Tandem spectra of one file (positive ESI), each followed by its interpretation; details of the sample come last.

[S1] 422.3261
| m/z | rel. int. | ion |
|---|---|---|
| 109.1012 | 11 | C8H13+ |
| 145.1014 | 23 | C11H13+ |
| 149.1326 | 14 | C11H17+ |
| 199.1480 | 6 | C15H19+ |
| 213.1637 | 11 | C16H21+ |
| 215.1792 | 20 | C16H23+ |
| 245.1540 | 13 |  |
| 309.2572 | 100 | C23H33+ (loss of C2H11NO4) |
| 310.2607 | 13 |  |
| 319.2425 | 7 | C24H31+ (loss of CH13NO4) |
| 337.2544 | 28 |  |
| 355.2631 | 72 | C24H35O2+ (loss of CH9NO2) |
| 356.2667 | 12 |  |
| 369.2772 | 27 |  |
| 373.2736 | 77 | C24H37O3+ (loss of CH7NO) |
| 374.2771 | 14 |  |
| 387.2905 | 6 | C25H39O3+ (loss of H2O + NH3) |
| 405.2997 | 46 | C25H41O4+ (loss of NH3) |
Call: methyl (3alpha)-3-hydroxy-12-oxocholan-24-oate, COC(=O)CCC(C)C1CCC2C3CCC4CC(O)CCC4(C)C3CC(=O)C12C or a close isomer (C25H40O4, [M+NH4]+). Class: Steroids and steroid derivatives. Eluted at 382 s.
Possible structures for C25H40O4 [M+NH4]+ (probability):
methyl (3alpha)-3-hydroxy-12-oxocholan-24-oate, COC(=O)CCC(C)C1CCC2C3CCC4CC(O)CCC4(C)C3CC(=O)C12C: 36%
COC1CCC2(C)C(CCC3C2CC(=O)C2(C)C(C(C)CCC(=O)O)CCC32)C1: 9%
COC(=O)CCC(C)C1CCC2C3CCC4CCCCC4(C)C3C(O)C(=O)C12C: 3%
something else: 52%

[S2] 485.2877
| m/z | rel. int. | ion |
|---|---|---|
| 57.0704 | 10 |  |
| 69.0699 | 3 |  |
| 71.0857 | 11 |  |
| 85.1013 | 4 |  |
| 95.0855 | 11 |  |
| 98.9842 | 4 |  |
| 109.1011 | 3 | C8H13+ |
| 155.0101 | 13 | C3H8O5P+ |
| 173.0211 | 2 | C3H10O6P+ |
| 181.8066 | 2 |  |
| 284.2310 | 2 |  |
| 313.2731 | 100 | C19H37O3+ (loss of C3H9O6P) |
| 314.2761 | 10 |  |
| 429.7228 | 2 |  |
| 435.7725 | 2 |  |
| 449.2658 | 3 | C22H42O7P+ (loss of 2 H2O) |
Call: Tentative: LPG 16:0 (C22H45O9P, [M+H]+). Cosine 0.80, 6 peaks. Eluted at 383 s.

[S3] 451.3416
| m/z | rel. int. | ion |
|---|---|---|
| 57.9397 | 5 |  |
| 81.0697 | 7 | C6H9+ |
| 89.9164 | 7 |  |
| 90.9764 | 9 |  |
| 109.1013 | 7 | C8H13+ |
| 137.0598 | 100 | C8H9O2+ |
| 163.0757 | 7 | C10H11O2+ |
| 177.0907 | 30 | C11H13O2+ |
| 191.1072 | 11 | C12H15O2+ |
| 308.2741 | 7 |  |
| 348.4293 | 7 |  |
| 397.7084 | 7 |  |
| 411.2050 | 7 |  |
Call: The ion is C27H47O5+. Eluted at 390 s.

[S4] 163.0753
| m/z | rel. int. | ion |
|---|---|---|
| 66.0789 | 2 |  |
| 72.9374 | 4 |  |
| 82.0138 | 3 |  |
| 84.9600 | 4 |  |
| 93.0696 | 3 |  |
| 100.0242 | 31 |  |
| 105.0335 | 100 | C7H5O+ (loss of C3H6O) |
| 106.0369 | 4 |  |
| 113.9637 | 12 |  |
| 118.0348 | 13 |  |
| 130.0801 | 3 |  |
| 131.9746 | 4 |  |
| 139.9818 | 18 |  |
| 140.0300 | 11 |  |
| 141.8740 | 3 |  |
| 163.0754 | 24 | precursor |
Call: The ion is C10H11O2+. Eluted at 392 s.
Possible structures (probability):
3-hydroxypropyl benzoate, O=C(OCCCO)c1ccccc1 as [M+H-H2O]+: 5%
Benzoylacetone, CC(=O)CC(=O)c1ccccc1 as [M+H]+: 5%
Allyl benzoate, C=CCOC(=O)c1ccccc1 as [M+H]+: 4%
something else: 86%

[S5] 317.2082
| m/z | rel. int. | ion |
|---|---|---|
| 55.0548 | 2 | C4H7+ |
| 85.1218 | 2 |  |
| 113.0594 | 11 | C6H9O2+ |
| 113.0674 | 2 |  |
| 177.7824 | 2 |  |
| 317.2086 | 100 | precursor |
Call: The ion is C18H30NaO3+. Another ion of the same compound would help confirm this. Eluted at 397 s.

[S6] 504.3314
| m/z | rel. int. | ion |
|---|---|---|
| 58.9362 | 5 |  |
| 81.0444 | 5 |  |
| 90.9768 | 6 |  |
| 95.0856 | 11 | C7H11+ |
| 107.0852 | 7 | C8H11+ |
| 109.1012 | 11 | C8H13+ |
| 121.1013 | 6 | C9H13+ |
| 123.1168 | 11 | C9H15+ |
| 136.0523 | 12 | C8H8O2+• |
| 148.0032 | 9 |  |
| 197.0809 | 100 | C10H13O4+ |
| 237.1123 | 7 | C13H17O4+ |
| 502.8306 | 6 |  |
Call: The ion is C29H46NO6+. Eluted at 459 s.

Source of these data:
Organism or sample type: Mus musculus
Mass spectrometer: Q Exactive
Preparation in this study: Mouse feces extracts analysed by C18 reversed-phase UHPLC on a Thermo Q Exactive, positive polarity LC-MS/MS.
Material: feces
Medium: high-fat diet
Project: SEED - Fpr1
Tags: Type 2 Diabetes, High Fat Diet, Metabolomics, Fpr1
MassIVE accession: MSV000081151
